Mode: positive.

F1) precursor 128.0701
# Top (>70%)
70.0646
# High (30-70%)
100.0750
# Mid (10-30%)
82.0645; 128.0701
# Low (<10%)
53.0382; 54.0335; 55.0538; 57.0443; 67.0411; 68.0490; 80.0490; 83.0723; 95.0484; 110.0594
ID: The ion is C6H10NO2+. Estimated probability 0.99. Eluted at 399 s.
Annotated peaks: 128.0701 precursor; 100.0750 C5H10NO+; 82.0645 C5H8N+; 70.0646 C4H8N+; 55.0538 C4H7+

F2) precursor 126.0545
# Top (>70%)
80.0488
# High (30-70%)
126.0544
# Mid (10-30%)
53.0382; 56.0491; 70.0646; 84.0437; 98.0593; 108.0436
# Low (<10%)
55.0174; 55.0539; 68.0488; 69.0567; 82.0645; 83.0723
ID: Likely formula C6H7NO2 ([M+H]+, ion C6H8NO2+). Estimated probability 0.77. Eluted at 397 s.
Structure candidates for C6H7NO2 [M+H]+, most likely first: 4-Aminocatechol, Nc1ccc(O)c(O)c1 0.12; 4-iminocyclohexa-1,5-diene-1,3-diol, N=C1C=CC(O)=CC1O 0.04; 3-aminobenzene-1,2-diol, Nc1cccc(O)c1O 0.03; other 0.81
Annotated peaks: 126.0544 precursor; 108.0436 C6H6NO+; 98.0593 C5H8NO+; 84.0437 C4H6NO+; 80.0488 C5H6N+; 70.0646 C4H8N+; 56.0491 C3H6N+; 55.0539 C4H7+; 53.0382 C4H5+

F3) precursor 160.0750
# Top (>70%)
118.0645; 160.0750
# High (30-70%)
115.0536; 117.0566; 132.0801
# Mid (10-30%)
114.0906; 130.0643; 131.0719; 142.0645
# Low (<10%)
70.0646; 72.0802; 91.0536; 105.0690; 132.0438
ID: [M+H]+ of C10H9NO. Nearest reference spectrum Indole-3-acetaldehyde, O=CCc1c[nH]c2ccccc12; the fit is partial, so an isomer is as likely. Compound class: Indoles and derivatives. Eluted at 404 s.
Annotated peaks: 160.0750 precursor; 142.0645 C10H8N+; 132.0801 C9H10N+; 131.0719 C9H9N+•; 130.0643 C9H8N+; 118.0645 C8H8N+; 117.0566 C8H7N+•; 115.0536 C9H7+; 105.0690 C8H9+; 91.0536 C7H7+

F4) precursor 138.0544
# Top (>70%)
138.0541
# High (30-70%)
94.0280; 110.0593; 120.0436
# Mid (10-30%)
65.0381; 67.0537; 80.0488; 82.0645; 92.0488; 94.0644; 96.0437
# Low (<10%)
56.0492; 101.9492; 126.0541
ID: The ion is C7H8NO2+. Estimated probability 1.00. Eluted at 401 s.
Annotated peaks: 138.0541 precursor; 120.0436 C7H6NO+; 110.0593 C6H8NO+; 96.0437 C5H6NO+; 94.0644 C6H8N+; 94.0280 C5H4NO+; 92.0488 C6H6N+; 82.0645 C5H8N+; 80.0488 C5H6N+; 67.0537 C5H7+; 65.0381 C5H5+; 56.0492 C3H6N+

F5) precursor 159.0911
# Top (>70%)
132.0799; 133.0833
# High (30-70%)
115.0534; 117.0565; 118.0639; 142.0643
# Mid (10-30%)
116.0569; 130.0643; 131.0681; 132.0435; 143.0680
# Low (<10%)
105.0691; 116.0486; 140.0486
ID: The ion is C10H11N2+. Class: Indoles and derivatives. Estimated probability 1.00. Eluted at 394 s.
Annotated peaks: 142.0643 C10H8N+; 132.0799 C9H10N+; 130.0643 C9H8N+; 118.0639 C8H8N+; 117.0565 C8H7N+•; 116.0486 C8H6N+; 115.0534 C9H7+; 105.0691 C8H9+

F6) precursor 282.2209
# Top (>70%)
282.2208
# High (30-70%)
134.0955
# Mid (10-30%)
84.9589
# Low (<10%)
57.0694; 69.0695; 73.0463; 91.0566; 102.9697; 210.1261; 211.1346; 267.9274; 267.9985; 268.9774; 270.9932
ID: The ion is C20H28N+. Class: Benzene and substituted derivatives. Estimated probability 0.98. Eluted at 401 s.
Structure candidates for C20H27N [M+H]+, most likely first: N-phenyl-4-(2,4,4-trimethylpentan-2-yl)aniline, CC(C)(C)CC(C)(C)c1ccc(Nc2ccccc2)cc1 0.15; DBDPA, CC(C)(C)c1ccc(Nc2ccc(C(C)(C)C)cc2)cc1 0.04; other 0.81
Annotated peaks: 282.2208 precursor; 211.1346 C15H17N+•; 210.1261 C15H16N+; 134.0955 C9H12N+; 69.0695 C5H9+; 57.0694 C4H9+

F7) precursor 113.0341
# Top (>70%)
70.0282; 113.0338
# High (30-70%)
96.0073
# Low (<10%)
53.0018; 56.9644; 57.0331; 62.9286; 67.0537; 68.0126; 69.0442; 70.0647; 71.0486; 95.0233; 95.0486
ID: Likely formula C4H4N2O2 ([M+H]+, ion C4H5N2O2+). Class: Diazines. Estimated probability 0.97. Eluted at 399 s.
Structure candidates for C4H4N2O2 [M+H]+, most likely first: Uracil, O=c1cc[nH]c(=O)[nH]1 0.41; other 0.59
Annotated peaks: 113.0338 precursor; 96.0073 C4H2NO2+; 95.0233 C4H3N2O+; 70.0282 C3H4NO+; 68.0126 C3H2NO+

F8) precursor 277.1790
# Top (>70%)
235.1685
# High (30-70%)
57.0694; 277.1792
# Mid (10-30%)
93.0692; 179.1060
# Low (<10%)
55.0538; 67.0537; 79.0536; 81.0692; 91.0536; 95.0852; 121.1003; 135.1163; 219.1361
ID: The ion is C17H25O3+. Estimated probability 1.00. Eluted at 389 s.
Annotated peaks: 277.1792 precursor; 235.1685 C15H23O2+; 219.1361 C14H19O2+; 179.1060 C11H15O2+; 135.1163 C10H15+; 121.1003 C9H13+; 95.0852 C7H11+; 93.0692 C7H9+; 91.0536 C7H7+; 81.0692 C6H9+; 79.0536 C6H7+; 67.0537 C5H7+; 57.0694 C4H9+; 55.0538 C4H7+

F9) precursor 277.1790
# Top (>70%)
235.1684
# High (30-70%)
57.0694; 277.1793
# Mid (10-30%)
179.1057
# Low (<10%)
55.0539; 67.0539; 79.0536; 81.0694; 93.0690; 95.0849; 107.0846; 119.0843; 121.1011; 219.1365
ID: The ion is C17H25O3+. Estimated probability 1.00. Eluted at 401 s.
Annotated peaks: 277.1793 precursor; 235.1684 C15H23O2+; 219.1365 C14H19O2+; 179.1057 C11H15O2+; 121.1011 C9H13+; 119.0843 C9H11+; 107.0846 C8H11+; 95.0849 C7H11+; 93.0690 C7H9+; 81.0694 C6H9+; 79.0536 C6H7+; 67.0539 C5H7+; 57.0694 C4H9+; 55.0539 C4H7+

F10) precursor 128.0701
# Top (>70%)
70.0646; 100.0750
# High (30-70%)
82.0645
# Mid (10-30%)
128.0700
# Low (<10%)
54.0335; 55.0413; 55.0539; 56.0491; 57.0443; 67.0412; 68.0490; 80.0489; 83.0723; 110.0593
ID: The ion is C6H10NO2+. Estimated probability 0.99. Eluted at 388 s.
Annotated peaks: 128.0700 precursor; 100.0750 C5H10NO+; 82.0645 C5H8N+; 70.0646 C4H8N+; 55.0539 C4H7+

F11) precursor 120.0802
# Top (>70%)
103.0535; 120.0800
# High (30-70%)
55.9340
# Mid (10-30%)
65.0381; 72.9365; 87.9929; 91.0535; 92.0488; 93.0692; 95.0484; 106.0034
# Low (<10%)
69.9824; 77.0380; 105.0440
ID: The ion is C8H10N+. Estimated probability 0.99. Eluted at 400 s.
Annotated peaks: 120.0800 precursor; 103.0535 C8H7+; 93.0692 C7H9+; 92.0488 C6H6N+; 91.0535 C7H7+; 77.0380 C6H5+; 65.0381 C5H5+

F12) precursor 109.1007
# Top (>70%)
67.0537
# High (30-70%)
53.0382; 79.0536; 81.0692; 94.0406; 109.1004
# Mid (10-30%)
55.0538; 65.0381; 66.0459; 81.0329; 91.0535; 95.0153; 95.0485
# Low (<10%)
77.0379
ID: The ion is C8H13+. Estimated probability 0.99. Eluted at 406 s.
Annotated peaks: 109.1004 precursor; 81.0692 C6H9+; 79.0536 C6H7+; 67.0537 C5H7+; 65.0381 C5H5+; 55.0538 C4H7+; 53.0382 C4H5+

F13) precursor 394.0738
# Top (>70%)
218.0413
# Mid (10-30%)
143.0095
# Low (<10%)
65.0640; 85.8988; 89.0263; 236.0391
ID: No confident match or formula. Eluted at 397 s.

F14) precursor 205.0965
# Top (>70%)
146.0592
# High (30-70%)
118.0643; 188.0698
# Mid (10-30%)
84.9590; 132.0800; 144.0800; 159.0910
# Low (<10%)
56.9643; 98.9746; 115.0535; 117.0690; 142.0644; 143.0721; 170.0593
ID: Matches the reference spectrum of Tryptophan. Formula C11H12N2O2, ion [M+H]+, structure NC(Cc1c[nH]c2ccccc12)C(=O)O. A positional isomer or stereoisomer could give the same spectrum. (Organoheterocyclic compounds > Indoles and derivatives). Eluted at 389 s.
Annotated peaks: 188.0698 C11H10NO2+; 170.0593 C11H8NO+; 159.0910 C10H11N2+ tryptophan immonium; 146.0592 C9H8NO+; 144.0800 C10H10N+; 142.0644 C10H8N+; 132.0800 C9H10N+; 118.0643 C8H8N+; 117.0690 C9H9+; 115.0535 C9H7+

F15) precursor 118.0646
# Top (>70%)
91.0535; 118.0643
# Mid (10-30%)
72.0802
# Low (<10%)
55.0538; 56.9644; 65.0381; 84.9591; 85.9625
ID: The ion is C8H8N+. Possibly formed in the source. Estimated probability 1.00. Eluted at 403 s.
Annotated peaks: 91.0535 C7H7+; 65.0381 C5H5+

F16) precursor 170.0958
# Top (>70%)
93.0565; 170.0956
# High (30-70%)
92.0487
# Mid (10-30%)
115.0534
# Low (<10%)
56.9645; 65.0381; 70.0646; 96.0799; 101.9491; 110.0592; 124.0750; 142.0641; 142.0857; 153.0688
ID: The ion is C12H12N+. Estimated probability 1.00. Eluted at 388 s.
Annotated peaks: 170.0956 precursor; 153.0688 C12H9+; 142.0641 C10H8N+; 115.0534 C9H7+; 93.0565 C6H7N+•; 92.0487 C6H6N+; 70.0646 C4H8N+; 65.0381 C5H5+

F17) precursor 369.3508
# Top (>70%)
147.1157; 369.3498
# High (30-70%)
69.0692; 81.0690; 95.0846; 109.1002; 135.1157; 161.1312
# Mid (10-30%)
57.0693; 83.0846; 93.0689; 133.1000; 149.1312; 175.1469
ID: The ion is C27H45+. Class: Steroids and steroid derivatives. Estimated probability 1.00. Eluted at 403 s.
Annotated peaks: 369.3498 precursor; 175.1469 C13H19+; 161.1312 C12H17+; 149.1312 C11H17+; 147.1157 C11H15+; 135.1157 C10H15+; 133.1000 C10H13+; 109.1002 C8H13+; 95.0846 C7H11+; 93.0689 C7H9+; 83.0846 C6H11+; 81.0690 C6H9+; 69.0692 C5H9+; 57.0693 C4H9+

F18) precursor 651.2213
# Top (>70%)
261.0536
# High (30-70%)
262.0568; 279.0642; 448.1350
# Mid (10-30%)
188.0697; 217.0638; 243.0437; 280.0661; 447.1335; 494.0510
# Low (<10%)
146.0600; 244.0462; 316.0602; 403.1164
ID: Unassigned. Eluted at 394 s.

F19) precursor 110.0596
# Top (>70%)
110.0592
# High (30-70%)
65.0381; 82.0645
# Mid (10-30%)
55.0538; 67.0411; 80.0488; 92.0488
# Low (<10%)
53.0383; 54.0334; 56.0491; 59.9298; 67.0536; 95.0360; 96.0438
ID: The ion is C6H8NO+. Possibly formed in the source. Estimated probability 1.00. Eluted at 397 s.
Annotated peaks: 110.0592 precursor; 96.0438 C5H6NO+; 95.0360 C5H5NO+•; 92.0488 C6H6N+; 82.0645 C5H8N+; 80.0488 C5H6N+; 67.0536 C5H7+; 65.0381 C5H5+; 56.0491 C3H6N+; 55.0538 C4H7+; 54.0334 C3H4N+; 53.0383 C4H5+

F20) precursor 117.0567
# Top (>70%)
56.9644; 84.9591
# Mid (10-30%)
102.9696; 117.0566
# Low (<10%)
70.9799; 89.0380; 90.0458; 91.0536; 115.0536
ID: Unassigned. Eluted at 405 s.

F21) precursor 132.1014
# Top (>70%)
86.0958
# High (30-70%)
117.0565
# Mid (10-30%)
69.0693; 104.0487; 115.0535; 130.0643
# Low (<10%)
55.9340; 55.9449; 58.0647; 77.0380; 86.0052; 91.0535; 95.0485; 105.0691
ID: The ion is C6H14NO2+. Class: Carboxylic acids and derivatives. Possibly formed in the source. Estimated probability 1.00. Eluted at 403 s.
Annotated peaks: 86.0958 C5H12N+; 69.0693 C5H9+; 58.0647 C3H8N+

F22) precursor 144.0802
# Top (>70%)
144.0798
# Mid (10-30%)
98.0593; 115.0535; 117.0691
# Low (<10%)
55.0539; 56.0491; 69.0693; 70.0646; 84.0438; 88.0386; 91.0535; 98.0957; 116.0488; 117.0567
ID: The ion is C10H10N+. Possibly formed in the source. Estimated probability 0.99. Eluted at 390 s.
Annotated peaks: 144.0798 precursor; 117.0691 C9H9+; 117.0567 C8H7N+•; 116.0488 C8H6N+; 115.0535 C9H7+; 91.0535 C7H7+; 56.0491 C3H6N+; 55.0539 C4H7+

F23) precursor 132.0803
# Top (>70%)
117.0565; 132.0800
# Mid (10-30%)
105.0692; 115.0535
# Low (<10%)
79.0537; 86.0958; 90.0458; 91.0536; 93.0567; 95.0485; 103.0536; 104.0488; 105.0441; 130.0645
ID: The ion is C9H10N+. Possibly formed in the source. Estimated probability 1.00. Eluted at 392 s.
Annotated peaks: 132.0800 precursor; 117.0565 C8H7N+•; 115.0535 C9H7+; 105.0692 C8H9+; 104.0488 C7H6N+

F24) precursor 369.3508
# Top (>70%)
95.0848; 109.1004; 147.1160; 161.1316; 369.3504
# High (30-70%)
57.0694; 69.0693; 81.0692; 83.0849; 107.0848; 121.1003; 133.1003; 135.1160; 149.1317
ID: The ion is C27H45+. Class: Steroids and steroid derivatives. Estimated probability 1.00. Eluted at 391 s.
Annotated peaks: 369.3504 precursor; 161.1316 C12H17+; 149.1317 C11H17+; 147.1160 C11H15+; 135.1160 C10H15+; 133.1003 C10H13+; 121.1003 C9H13+; 109.1004 C8H13+; 107.0848 C8H11+; 95.0848 C7H11+; 83.0849 C6H11+; 81.0692 C6H9+; 69.0693 C5H9+; 57.0694 C4H9+

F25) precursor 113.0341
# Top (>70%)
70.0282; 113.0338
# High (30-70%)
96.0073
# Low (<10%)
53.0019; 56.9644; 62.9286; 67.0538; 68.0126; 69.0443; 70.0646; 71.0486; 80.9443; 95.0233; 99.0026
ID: Likely formula C4H4N2O2 ([M+H]+, ion C4H5N2O2+). Class: Diazines. Estimated probability 0.98. Eluted at 388 s.
Structure candidates for C4H4N2O2 [M+H]+, most likely first: Uracil, O=c1cc[nH]c(=O)[nH]1 0.41; other 0.59
Annotated peaks: 113.0338 precursor; 96.0073 C4H2NO2+; 95.0233 C4H3N2O+; 70.0282 C3H4NO+; 68.0126 C3H2NO+

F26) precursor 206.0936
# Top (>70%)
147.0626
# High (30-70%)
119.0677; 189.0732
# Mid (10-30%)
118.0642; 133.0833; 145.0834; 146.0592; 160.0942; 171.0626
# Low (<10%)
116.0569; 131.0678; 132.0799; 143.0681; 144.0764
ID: No confident match or formula. Eluted at 393 s.

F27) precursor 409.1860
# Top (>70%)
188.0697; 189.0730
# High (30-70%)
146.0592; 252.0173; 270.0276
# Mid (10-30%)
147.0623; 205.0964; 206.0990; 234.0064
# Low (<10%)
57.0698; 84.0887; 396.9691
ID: The ion is C22H25N4O4+. Class: Indoles and derivatives. Estimated probability 0.99. Eluted at 394 s.
Structure candidates for C11H12N2O2 [2M+H]+, most likely first: Tryptophan, NC(Cc1c[nH]c2ccccc12)C(=O)O 0.30; other 0.70
Annotated peaks: 205.0964 C11H13N2O2+; 188.0697 C11H10NO2+; 146.0592 C9H8NO+; 57.0698 C4H9+

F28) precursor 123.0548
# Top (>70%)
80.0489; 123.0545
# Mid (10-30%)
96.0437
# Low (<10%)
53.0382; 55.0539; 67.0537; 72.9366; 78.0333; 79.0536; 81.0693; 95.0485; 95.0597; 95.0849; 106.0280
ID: Nicotinamide, C6H6N2O, [M+H]+, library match (level 2). SMILES NC(=O)c1cccnc1. Belongs to Organoheterocyclic compounds / Pyridines and derivatives. Eluted at 402 s.
Annotated peaks: 123.0545 precursor; 106.0280 C6H4NO+; 96.0437 C5H6NO+; 80.0489 C5H6N+; 78.0333 C5H4N+; 53.0382 C4H5+

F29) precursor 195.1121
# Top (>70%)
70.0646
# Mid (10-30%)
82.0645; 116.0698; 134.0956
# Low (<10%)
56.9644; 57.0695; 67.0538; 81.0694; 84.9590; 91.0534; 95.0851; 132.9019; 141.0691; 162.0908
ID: The ion is C10H15N2O2+. Class: Carboxylic acids and derivatives. Estimated probability 0.98. Eluted at 399 s.
Structure candidates, most likely first: 2-amino-5-pyridin-1-ium-1-ylpentanoic acid, NC(CCC[n+]1ccccc1)C(=O)O as [M]+ 0.08; O=C1C2CCCN2C(=O)C2CCCN12 as [M+H]+ 0.05; other 0.87
Annotated peaks: 134.0956 C9H12N+; 116.0698 C5H10NO2+; 82.0645 C5H8N+; 70.0646 C4H8N+

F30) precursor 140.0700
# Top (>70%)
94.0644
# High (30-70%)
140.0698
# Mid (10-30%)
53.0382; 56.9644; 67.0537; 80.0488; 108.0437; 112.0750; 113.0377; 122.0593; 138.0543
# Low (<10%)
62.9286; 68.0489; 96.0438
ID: The ion is C7H10NO2+. Estimated probability 1.00. Eluted at 399 s.
Annotated peaks: 140.0698 precursor; 122.0593 C7H8NO+; 112.0750 C6H10NO+; 108.0437 C6H6NO+; 96.0438 C5H6NO+; 94.0644 C6H8N+; 80.0488 C5H6N+; 68.0489 C4H6N+; 67.0537 C5H7+; 53.0382 C4H5+

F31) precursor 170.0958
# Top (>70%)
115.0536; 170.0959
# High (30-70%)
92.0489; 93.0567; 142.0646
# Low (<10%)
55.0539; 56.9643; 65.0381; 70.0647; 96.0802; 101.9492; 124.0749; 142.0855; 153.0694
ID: The ion is C12H12N+. Estimated probability 1.00. Eluted at 401 s.
Annotated peaks: 170.0959 precursor; 153.0694 C12H9+; 142.0646 C10H8N+; 115.0536 C9H7+; 93.0567 C6H7N+•; 92.0489 C6H6N+; 65.0381 C5H5+

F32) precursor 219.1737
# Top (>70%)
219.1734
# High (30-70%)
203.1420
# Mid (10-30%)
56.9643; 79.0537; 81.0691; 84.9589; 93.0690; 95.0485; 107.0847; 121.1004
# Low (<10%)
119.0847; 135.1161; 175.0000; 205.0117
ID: The ion is C15H23O+. Estimated probability 1.00. Eluted at 406 s.
Structure candidates for C15H24O2 [M+H-H2O]+, most likely first: 3,5-Di-tert-butyl-4-hydroxybenzyl alcohol, CC(C)(C)c1cc(CO)cc(C(C)(C)C)c1O 0.28; other 0.72
Annotated peaks: 219.1734 precursor; 203.1420 C14H19O+; 135.1161 C10H15+; 121.1004 C9H13+; 119.0847 C9H11+; 107.0847 C8H11+; 95.0485 C6H7O+; 93.0690 C7H9+; 81.0691 C6H9+; 79.0537 C6H7+

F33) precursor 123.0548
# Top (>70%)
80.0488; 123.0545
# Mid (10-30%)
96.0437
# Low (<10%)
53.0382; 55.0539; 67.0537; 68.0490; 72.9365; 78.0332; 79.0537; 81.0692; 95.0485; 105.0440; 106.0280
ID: [M+H]+, C6H6N2O, NC(=O)c1cccnc1, Nicotinamide [level 2]. Belongs to Organoheterocyclic compounds / Pyridines and derivatives. Eluted at 390 s.
Annotated peaks: 123.0545 precursor; 106.0280 C6H4NO+; 105.0440 C6H5N2+; 96.0437 C5H6NO+; 80.0488 C5H6N+; 78.0332 C5H4N+; 68.0490 C4H6N+; 53.0382 C4H5+

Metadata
Organism: Homo sapiens
Instrument: Orbitrap Fusion Lumos
Preparation in this study: Plasma protein precipitation with cold ethanol, reconstituted; Vanquish UPLC, Acquity HSS T3 C18 column, 350 uL/min, 45 C; Orbitrap Fusion Lumos, positive mode.
Method: C18 HSS T3, positive mode
Extract: cold ethanol protein precipitation
Material: plasma (NIST SRM 1950)
Title: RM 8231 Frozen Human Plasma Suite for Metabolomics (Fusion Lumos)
